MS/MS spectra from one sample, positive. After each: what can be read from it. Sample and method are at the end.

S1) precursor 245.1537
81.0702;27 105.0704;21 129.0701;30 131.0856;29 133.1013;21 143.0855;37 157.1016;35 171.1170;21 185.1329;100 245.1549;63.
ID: The ion is C16H21O2+. Estimated probability 1.00. It comes off at 5.5 min.
Peak formulas, by exact mass: 81.0702 C6H9+; 105.0704 C8H9+; 129.0701 C10H9+; 131.0856 C10H11+; 133.1013 C10H13+; 143.0855 C11H11+; 157.1016 C12H13+; 171.1170 C13H15+; 185.1329 C14H17+; 245.1549 C16H21O2+ (precursor)

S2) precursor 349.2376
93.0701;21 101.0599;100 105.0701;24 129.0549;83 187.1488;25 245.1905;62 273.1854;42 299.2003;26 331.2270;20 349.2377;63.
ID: The ion is C21H33O4+. Estimated probability 1.00. It comes off at 5.5 min.
Peak formulas, by exact mass: 93.0701 C7H9+; 101.0599 C5H9O2+; 105.0701 C8H9+; 129.0549 C6H9O3+; 187.1488 C14H19+; 245.1905 C17H25O+; 273.1854 C18H25O2+; 299.2003 C20H27O2+; 331.2270 C21H31O3+; 349.2377 C21H33O4+ (precursor)
Chance of each structure for C21H34O5 [M+H-H2O]+: CCCCCC(=O)C=CC1C(O)CC2OC(CCCCC(=O)OC)CC21 19%; CCCCCC(O)C=CC1C(O)CC(O)C1CC#CCCCC(=O)OC 4%; CCCCCC=CCC1C(O)CC(O)C1C=CC(=O)CCCC(=O)OC (in silico) 3%; not listed 74%

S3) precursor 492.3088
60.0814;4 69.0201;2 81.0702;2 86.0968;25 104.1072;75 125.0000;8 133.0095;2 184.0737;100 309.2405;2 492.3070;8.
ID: LPC 16:2, C24H46NO7P, [M+H]+; lysophosphatidylcholine by its class-specific fragments. The chain is known only by its carbons and double bonds. It comes off at 5.5 min.
Peak formulas, by exact mass: 86.0968 C5H12N+; 104.1072 C5H14NO+; 125.0000 C2H6O4P+; 184.0737 C5H15NO4P+; 492.3070 C24H47NO7P+ (precursor)

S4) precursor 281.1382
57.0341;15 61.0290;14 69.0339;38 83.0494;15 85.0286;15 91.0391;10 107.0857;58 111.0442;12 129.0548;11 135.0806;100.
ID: The ion is C15H21O5+. Estimated probability 1.00. It comes off at 5.5 min.
Peak formulas, by exact mass: 57.0341 C3H5O+; 61.0290 C2H5O2+; 69.0339 C4H5O+; 83.0494 C5H7O+; 85.0286 C4H5O2+; 91.0391 C3H7O3+; 107.0857 C8H11+; 111.0442 C6H7O2+; 129.0548 C6H9O3+; 135.0806 C9H11O+
Chance of each structure for C15H22O6 [M+H-H2O]+: Cc1ccc(C2OC(CO)C(O)C(C(O)CO)O2)cc1C 27%; Cc1ccc(C2OCC(O)C(C(O)C(O)CO)O2)cc1C 9%; Cc1ccc(C2OCC(O)C(C(O)C(O)CO)O2)c(C)c1 7%; not listed 57%

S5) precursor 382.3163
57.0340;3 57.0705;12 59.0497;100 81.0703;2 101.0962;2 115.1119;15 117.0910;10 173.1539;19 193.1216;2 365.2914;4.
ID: Ion C19H44NO6+, likely [M+NH4]+ of C19H40O6; structure open. Estimated probability 0.98. It comes off at 5.6 min.
Peak formulas, by exact mass: 57.0705 C4H9+; 59.0497 C3H7O+; 115.1119 C7H15O+; 117.0910 C6H13O2+; 173.1539 C10H21O2+; 365.2914 C19H41O6+
Chance of each structure for C19H40O6 [M+NH4]+: 5,8,11,14-tetramethyl-4,7,10,13,16-pentaoxaicosan-2-ol, CCCCOCC(C)OCC(C)OCC(C)OCC(C)OCC(C)O 21%; CCCCOC(C)COC(C)COC(C)COC(C)COC(C)CO 10%; CC(C)COC(C)COC(C)COC(C)COC(C)COC(C)CO 6%; not listed 63%

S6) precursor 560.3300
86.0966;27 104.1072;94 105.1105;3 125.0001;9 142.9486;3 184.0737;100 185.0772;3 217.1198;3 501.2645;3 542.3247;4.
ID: The ion is C26H52NNaO8P+. This ion alone may not settle the call. Estimated probability 0.95. It comes off at 5.6 min.
Peak formulas, by exact mass: 86.0966 C5H12N+; 104.1072 C5H14NO+

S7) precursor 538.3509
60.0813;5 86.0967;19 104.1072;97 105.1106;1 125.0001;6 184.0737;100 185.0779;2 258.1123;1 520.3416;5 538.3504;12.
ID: [M+H]+ of LPC 18:1;O, C26H52NO8P. Estimated probability 0.91. It comes off at 5.6 min.
Peak formulas, by exact mass: 60.0813 C3H10N+; 86.0967 C5H12N+; 104.1072 C5H14NO+; 125.0001 C2H6O4P+; 184.0737 C5H15NO4P+; 520.3416 C26H51NO7P+; 538.3504 C26H53NO8P+ (precursor)

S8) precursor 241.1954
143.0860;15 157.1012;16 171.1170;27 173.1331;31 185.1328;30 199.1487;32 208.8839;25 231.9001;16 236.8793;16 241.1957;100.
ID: The ion is C18H25+. Estimated probability 0.99. It comes off at 5.6 min.
Peak formulas, by exact mass: 143.0860 C11H11+; 157.1012 C12H13+; 171.1170 C13H15+; 173.1331 C13H17+; 185.1328 C14H17+; 199.1487 C15H19+; 241.1957 C18H25+ (precursor)

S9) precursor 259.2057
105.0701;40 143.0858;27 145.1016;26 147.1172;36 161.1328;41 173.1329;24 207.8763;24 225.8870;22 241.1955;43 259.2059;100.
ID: The ion is C18H27O+. Estimated probability 1.00. It comes off at 5.6 min.
Peak formulas, by exact mass: 105.0701 C8H9+; 143.0858 C11H11+; 145.1016 C11H13+; 147.1172 C11H15+; 161.1328 C12H17+; 173.1329 C13H17+; 241.1955 C18H25+; 259.2059 C18H27O+ (precursor)

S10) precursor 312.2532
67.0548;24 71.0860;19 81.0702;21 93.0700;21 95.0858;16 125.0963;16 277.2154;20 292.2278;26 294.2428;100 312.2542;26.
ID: The ion is C18H34NO3+. Estimated probability 0.97. It comes off at 5.6 min.
Peak formulas, by exact mass: 67.0548 C5H7+; 71.0860 C5H11+; 81.0702 C6H9+; 93.0700 C7H9+; 95.0858 C7H11+; 125.0963 C8H13O+; 277.2154 C18H29O2+; 294.2428 C18H32NO2+; 312.2542 C18H34NO3+ (precursor)

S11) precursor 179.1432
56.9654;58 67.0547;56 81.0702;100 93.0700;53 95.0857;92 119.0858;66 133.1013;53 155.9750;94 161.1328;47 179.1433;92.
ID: The ion is C12H19O+. Estimated probability 0.99. It comes off at 5.6 min.
Peak formulas, by exact mass: 67.0547 C5H7+; 81.0702 C6H9+; 93.0700 C7H9+; 95.0857 C7H11+; 119.0858 C9H11+; 133.1013 C10H13+; 161.1328 C12H17+; 179.1433 C12H19O+ (precursor)

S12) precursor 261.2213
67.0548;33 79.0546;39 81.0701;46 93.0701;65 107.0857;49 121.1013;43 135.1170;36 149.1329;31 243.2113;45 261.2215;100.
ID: The ion is C18H29O+. Possibly formed in the source. Estimated probability 1.00. It comes off at 5.6 min.
Peak formulas, by exact mass: 67.0548 C5H7+; 79.0546 C6H7+; 81.0701 C6H9+; 93.0701 C7H9+; 107.0857 C8H11+; 121.1013 C9H13+; 135.1170 C10H15+; 149.1329 C11H17+; 243.2113 C18H27+; 261.2215 C18H29O+ (precursor)

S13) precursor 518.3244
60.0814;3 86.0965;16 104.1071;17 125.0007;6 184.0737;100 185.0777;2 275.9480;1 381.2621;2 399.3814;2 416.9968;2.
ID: Lipid: LPC 18:3 (C26H48NO7P, [M+H]+). It comes off at 5.6 min.
Peak formulas, by exact mass: 86.0965 C5H12N+; 104.1071 C5H14NO+; 125.0007 C2H6O4P+; 184.0737 C5H15NO4P+

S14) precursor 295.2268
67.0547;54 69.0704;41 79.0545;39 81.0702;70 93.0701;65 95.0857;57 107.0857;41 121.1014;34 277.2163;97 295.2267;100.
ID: The ion is C18H31O3+. Estimated probability 1.00. It comes off at 5.7 min.
Peak formulas, by exact mass: 67.0547 C5H7+; 69.0704 C5H9+; 79.0545 C6H7+; 81.0702 C6H9+; 93.0701 C7H9+; 95.0857 C7H11+; 107.0857 C8H11+; 121.1014 C9H13+; 277.2163 C18H29O2+; 295.2267 C18H31O3+ (precursor)

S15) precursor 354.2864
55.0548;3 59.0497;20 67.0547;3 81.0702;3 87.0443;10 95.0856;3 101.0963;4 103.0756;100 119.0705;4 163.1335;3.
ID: Ion C17H40NO6+, likely [M+NH4]+ of C17H36O6; structure open. Estimated probability 0.93. It comes off at 5.7 min.
Peak formulas, by exact mass: 59.0497 C3H7O+; 87.0443 C4H7O2+; 103.0756 C5H11O2+
Chance of each structure for C17H36O6 [M+NH4]+: CCCCOCCOCCOCOCCOCCOCCCC 42%; not listed 58%

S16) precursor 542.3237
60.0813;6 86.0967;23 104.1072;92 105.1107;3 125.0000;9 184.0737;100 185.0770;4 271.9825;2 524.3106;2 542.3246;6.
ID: Lipid: LPC 20:5 (C28H48NO7P, [M+H]+). It comes off at 5.7 min.
Peak formulas, by exact mass: 60.0813 C3H10N+; 86.0967 C5H12N+; 104.1072 C5H14NO+; 125.0000 C2H6O4P+; 184.0737 C5H15NO4P+; 542.3246 C28H49NO7P+ (precursor)

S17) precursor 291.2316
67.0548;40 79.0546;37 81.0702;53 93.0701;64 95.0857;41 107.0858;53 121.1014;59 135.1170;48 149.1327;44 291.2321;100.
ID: The ion is C19H31O2+. Estimated probability 1.00. It comes off at 5.7 min.
Peak formulas, by exact mass: 67.0548 C5H7+; 79.0546 C6H7+; 81.0702 C6H9+; 93.0701 C7H9+; 95.0857 C7H11+; 107.0858 C8H11+; 121.1014 C9H13+; 135.1170 C10H15+; 149.1327 C11H17+; 291.2321 C19H31O2+ (precursor)

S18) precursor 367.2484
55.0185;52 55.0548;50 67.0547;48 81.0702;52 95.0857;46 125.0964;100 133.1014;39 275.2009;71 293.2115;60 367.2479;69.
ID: The ion is C21H35O5+. Estimated probability 1.00. It comes off at 5.8 min.
Peak formulas, by exact mass: 55.0185 C3H3O+; 55.0548 C4H7+; 67.0547 C5H7+; 81.0702 C6H9+; 95.0857 C7H11+; 125.0964 C8H13O+; 133.1014 C10H13+; 275.2009 C18H27O2+; 293.2115 C18H29O3+; 367.2479 C21H35O5+ (precursor)

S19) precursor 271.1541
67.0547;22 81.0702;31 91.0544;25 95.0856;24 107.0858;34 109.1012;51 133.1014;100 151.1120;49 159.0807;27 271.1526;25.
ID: The ion is C14H23O5+. Estimated probability 0.98. It comes off at 5.8 min.
Peak formulas, by exact mass: 67.0547 C5H7+; 81.0702 C6H9+; 91.0544 C7H7+; 95.0856 C7H11+; 107.0858 C8H11+; 109.1012 C8H13+; 133.1014 C10H13+; 151.1120 C10H15O+; 159.0807 C11H11O+; 271.1526 C14H23O5+ (precursor)

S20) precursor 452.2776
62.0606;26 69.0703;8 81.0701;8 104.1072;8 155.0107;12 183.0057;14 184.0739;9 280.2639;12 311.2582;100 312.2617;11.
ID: The ion is C21H43NO7P+. Estimated probability 1.00. It comes off at 5.8 min.
Peak formulas, by exact mass: 62.0606 C2H8NO+; 69.0703 C5H9+; 81.0701 C6H9+; 104.1072 C5H14NO+; 155.0107 C3H8O5P+; 183.0057 C4H8O6P+; 184.0739 C5H15NO4P+; 280.2639 C18H34NO+; 311.2582 C19H35O3+

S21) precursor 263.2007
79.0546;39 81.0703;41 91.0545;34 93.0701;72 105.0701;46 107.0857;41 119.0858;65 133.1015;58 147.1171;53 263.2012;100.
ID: The ion is C17H27O2+. Estimated probability 1.00. It comes off at 5.8 min.
Peak formulas, by exact mass: 79.0546 C6H7+; 81.0703 C6H9+; 91.0545 C7H7+; 93.0701 C7H9+; 105.0701 C8H9+; 107.0857 C8H11+; 119.0858 C9H11+; 133.1015 C10H13+; 147.1171 C11H15+; 263.2012 C17H27O2+ (precursor)

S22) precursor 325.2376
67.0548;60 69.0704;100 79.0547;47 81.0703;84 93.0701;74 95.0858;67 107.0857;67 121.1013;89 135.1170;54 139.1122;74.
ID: The ion is C19H33O4+. Estimated probability 1.00. It comes off at 5.8 min.
Peak formulas, by exact mass: 67.0548 C5H7+; 69.0704 C5H9+; 79.0547 C6H7+; 81.0703 C6H9+; 93.0701 C7H9+; 95.0858 C7H11+; 107.0857 C8H11+; 121.1013 C9H13+; 135.1170 C10H15+; 139.1122 C9H15O+

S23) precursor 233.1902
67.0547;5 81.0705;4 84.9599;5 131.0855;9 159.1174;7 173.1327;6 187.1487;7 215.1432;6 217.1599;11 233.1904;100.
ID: The ion is C16H25O+. Estimated probability 0.99. It comes off at 5.8 min.
Peak formulas, by exact mass: 67.0547 C5H7+; 81.0705 C6H9+; 131.0855 C10H11+; 159.1174 C12H15+; 173.1327 C13H17+; 187.1487 C14H19+; 217.1599 C15H21O+; 233.1904 C16H25O+ (precursor)

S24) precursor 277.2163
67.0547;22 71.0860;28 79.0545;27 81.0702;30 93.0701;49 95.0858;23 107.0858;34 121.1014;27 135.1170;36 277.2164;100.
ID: The ion is C18H29O2+. Estimated probability 1.00. It comes off at 5.9 min.
Peak formulas, by exact mass: 67.0547 C5H7+; 71.0860 C5H11+; 79.0545 C6H7+; 81.0702 C6H9+; 93.0701 C7H9+; 95.0858 C7H11+; 107.0858 C8H11+; 121.1014 C9H13+; 135.1170 C10H15+; 277.2164 C18H29O2+ (precursor)

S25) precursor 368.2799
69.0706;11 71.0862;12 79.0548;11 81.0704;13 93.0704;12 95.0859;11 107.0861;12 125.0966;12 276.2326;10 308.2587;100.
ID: The ion is C21H38NO4+. Estimated probability 1.00. It comes off at 5.9 min.
Peak formulas, by exact mass: 69.0706 C5H9+; 71.0862 C5H11+; 79.0548 C6H7+; 81.0704 C6H9+; 93.0704 C7H9+; 95.0859 C7H11+; 107.0861 C8H11+; 125.0966 C8H13O+; 276.2326 C18H30NO+; 308.2587 C19H34NO2+

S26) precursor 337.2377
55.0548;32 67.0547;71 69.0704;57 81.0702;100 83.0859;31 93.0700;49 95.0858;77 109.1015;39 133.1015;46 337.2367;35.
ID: The ion is C20H33O4+. Estimated probability 1.00. It comes off at 5.9 min.
Peak formulas, by exact mass: 55.0548 C4H7+; 67.0547 C5H7+; 69.0704 C5H9+; 81.0702 C6H9+; 83.0859 C6H11+; 93.0700 C7H9+; 95.0858 C7H11+; 109.1015 C8H13+; 133.1015 C10H13+; 337.2367 C20H33O4+ (precursor)

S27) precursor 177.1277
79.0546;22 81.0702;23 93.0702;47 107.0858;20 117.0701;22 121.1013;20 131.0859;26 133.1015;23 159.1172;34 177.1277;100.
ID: The ion is C12H17O+. Estimated probability 1.00. It comes off at 5.9 min.
Peak formulas, by exact mass: 79.0546 C6H7+; 81.0702 C6H9+; 93.0702 C7H9+; 107.0858 C8H11+; 117.0701 C9H9+; 121.1013 C9H13+; 131.0859 C10H11+; 133.1015 C10H13+; 159.1172 C12H15+; 177.1277 C12H17O+ (precursor)

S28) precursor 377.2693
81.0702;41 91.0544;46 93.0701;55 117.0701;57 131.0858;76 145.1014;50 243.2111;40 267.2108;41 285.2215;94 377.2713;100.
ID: The ion is C23H37O4+. Estimated probability 0.99. It comes off at 5.9 min.
Peak formulas, by exact mass: 81.0702 C6H9+; 91.0544 C7H7+; 93.0701 C7H9+; 117.0701 C9H9+; 131.0858 C10H11+; 145.1014 C11H13+; 243.2111 C18H27+; 267.2108 C20H27+; 285.2215 C20H29O+; 377.2713 C23H37O4+ (precursor)

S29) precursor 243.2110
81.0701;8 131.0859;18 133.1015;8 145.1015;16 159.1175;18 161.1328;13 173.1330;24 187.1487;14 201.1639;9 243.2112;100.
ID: The ion is C18H27+. Estimated probability 1.00. May be an in-source fragment of S28. It comes off at 5.9 min.
Peak formulas, by exact mass: 81.0701 C6H9+; 131.0859 C10H11+; 133.1015 C10H13+; 145.1015 C11H13+; 159.1175 C12H15+; 161.1328 C12H17+; 173.1330 C13H17+; 187.1487 C14H19+; 201.1639 C15H21+; 243.2112 C18H27+ (precursor)

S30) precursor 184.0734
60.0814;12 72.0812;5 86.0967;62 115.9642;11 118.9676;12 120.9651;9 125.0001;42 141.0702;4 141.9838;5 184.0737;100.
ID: The ion is C5H15NO4P+. Estimated probability 1.00. It comes off at 5.9 min.
Peak formulas, by exact mass: 60.0814 C3H10N+; 72.0812 C4H10N+; 86.0967 C5H12N+; 125.0001 C2H6O4P+; 184.0737 C5H15NO4P+ (precursor)

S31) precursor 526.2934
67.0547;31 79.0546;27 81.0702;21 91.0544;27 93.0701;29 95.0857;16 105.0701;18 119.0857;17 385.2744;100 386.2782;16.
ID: Fragments are those of a lysophosphatidylethanolamine. Mass fits LPE 22:6, C27H44NO7P, as [M+H]+. It comes off at 5.9 min.
Peak formulas, by exact mass: 67.0547 C5H7+; 79.0546 C6H7+; 81.0702 C6H9+; 91.0544 C7H7+; 93.0701 C7H9+; 95.0857 C7H11+; 105.0701 C8H9+; 119.0857 C9H11+; 385.2744 C25H37O3+

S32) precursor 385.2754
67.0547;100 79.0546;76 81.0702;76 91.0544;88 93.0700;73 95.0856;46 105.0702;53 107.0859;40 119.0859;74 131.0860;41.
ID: The ion is C25H37O3+. Estimated probability 0.99. It comes off at 5.9 min.
Peak formulas, by exact mass: 67.0547 C5H7+; 79.0546 C6H7+; 81.0702 C6H9+; 91.0544 C7H7+; 93.0700 C7H9+; 95.0856 C7H11+; 105.0702 C8H9+; 107.0859 C8H11+; 119.0859 C9H11+; 131.0860 C10H11+

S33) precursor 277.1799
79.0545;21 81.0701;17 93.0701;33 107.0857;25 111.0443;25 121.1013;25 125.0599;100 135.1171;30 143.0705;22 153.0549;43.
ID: The ion is C17H25O3+. Estimated probability 0.98. It comes off at 6.0 min.
Peak formulas, by exact mass: 79.0545 C6H7+; 81.0701 C6H9+; 93.0701 C7H9+; 107.0857 C8H11+; 111.0443 C6H7O2+; 121.1013 C9H13+; 125.0599 C7H9O2+; 135.1171 C10H15+; 143.0705 C7H11O3+; 153.0549 C8H9O3+

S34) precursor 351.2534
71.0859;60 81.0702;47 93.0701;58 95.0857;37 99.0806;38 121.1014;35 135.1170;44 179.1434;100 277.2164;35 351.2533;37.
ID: The ion is C21H35O4+. Estimated probability 1.00. It comes off at 6.0 min.
Peak formulas, by exact mass: 71.0859 C5H11+; 81.0702 C6H9+; 93.0701 C7H9+; 95.0857 C7H11+; 99.0806 C6H11O+; 121.1014 C9H13+; 135.1170 C10H15+; 179.1434 C12H19O+; 277.2164 C18H29O2+; 351.2533 C21H35O4+ (precursor)

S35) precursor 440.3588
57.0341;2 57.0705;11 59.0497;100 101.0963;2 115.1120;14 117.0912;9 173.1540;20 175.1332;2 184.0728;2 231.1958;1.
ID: Ion C22H50NO7+, likely [M+NH4]+ of C22H46O7; structure open. Estimated probability 0.94. It comes off at 6.0 min.
Peak formulas, by exact mass: 57.0705 C4H9+; 59.0497 C3H7O+; 115.1120 C7H15O+; 117.0912 C6H13O2+; 173.1540 C10H21O2+
Chance of each structure for C22H46O7 [M+NH4]+: CCCCOCC(C)OCC(C)OCC(C)OCC(C)OCC(C)OCC(C)O 29%; CCCCOC(C)COC(C)COC(C)COC(C)COC(C)COC(C)CO 18%; CC(C)COC(C)COC(C)COC(C)COC(C)COC(C)COC(C)CO 4%; not listed 49%

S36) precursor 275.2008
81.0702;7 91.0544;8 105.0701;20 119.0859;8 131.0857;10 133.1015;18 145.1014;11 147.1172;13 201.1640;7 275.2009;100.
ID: The ion is C18H27O2+. Estimated probability 1.00. It comes off at 6.0 min.
Peak formulas, by exact mass: 81.0702 C6H9+; 91.0544 C7H7+; 105.0701 C8H9+; 119.0859 C9H11+; 131.0857 C10H11+; 133.1015 C10H13+; 145.1014 C11H13+; 147.1172 C11H15+; 201.1640 C15H21+; 275.2009 C18H27O2+ (precursor)

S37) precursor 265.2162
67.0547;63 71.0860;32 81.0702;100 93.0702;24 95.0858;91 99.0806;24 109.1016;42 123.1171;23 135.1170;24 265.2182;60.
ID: The ion is C17H29O2+. Estimated probability 1.00. It comes off at 6.0 min.
Peak formulas, by exact mass: 67.0547 C5H7+; 71.0860 C5H11+; 81.0702 C6H9+; 93.0702 C7H9+; 95.0858 C7H11+; 99.0806 C6H11O+; 109.1016 C8H13+; 123.1171 C9H15+; 135.1170 C10H15+; 265.2182 C17H29O2+ (precursor)

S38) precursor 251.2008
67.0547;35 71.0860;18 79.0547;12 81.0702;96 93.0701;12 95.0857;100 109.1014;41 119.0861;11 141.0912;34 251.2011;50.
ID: The ion is C16H27O2+. Estimated probability 1.00. It comes off at 6.1 min.
Peak formulas, by exact mass: 67.0547 C5H7+; 71.0860 C5H11+; 79.0547 C6H7+; 81.0702 C6H9+; 93.0701 C7H9+; 95.0857 C7H11+; 109.1014 C8H13+; 119.0861 C9H11+; 141.0912 C8H13O2+; 251.2011 C16H27O2+ (precursor)

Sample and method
Organism or sample type: Mus musculus
Acquired on: Q Exactive
Preparation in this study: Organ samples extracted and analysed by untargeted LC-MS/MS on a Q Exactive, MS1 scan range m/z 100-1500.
Material: heart
Sex: female
Dataset: ABX 3D Mouse Plates 22-28
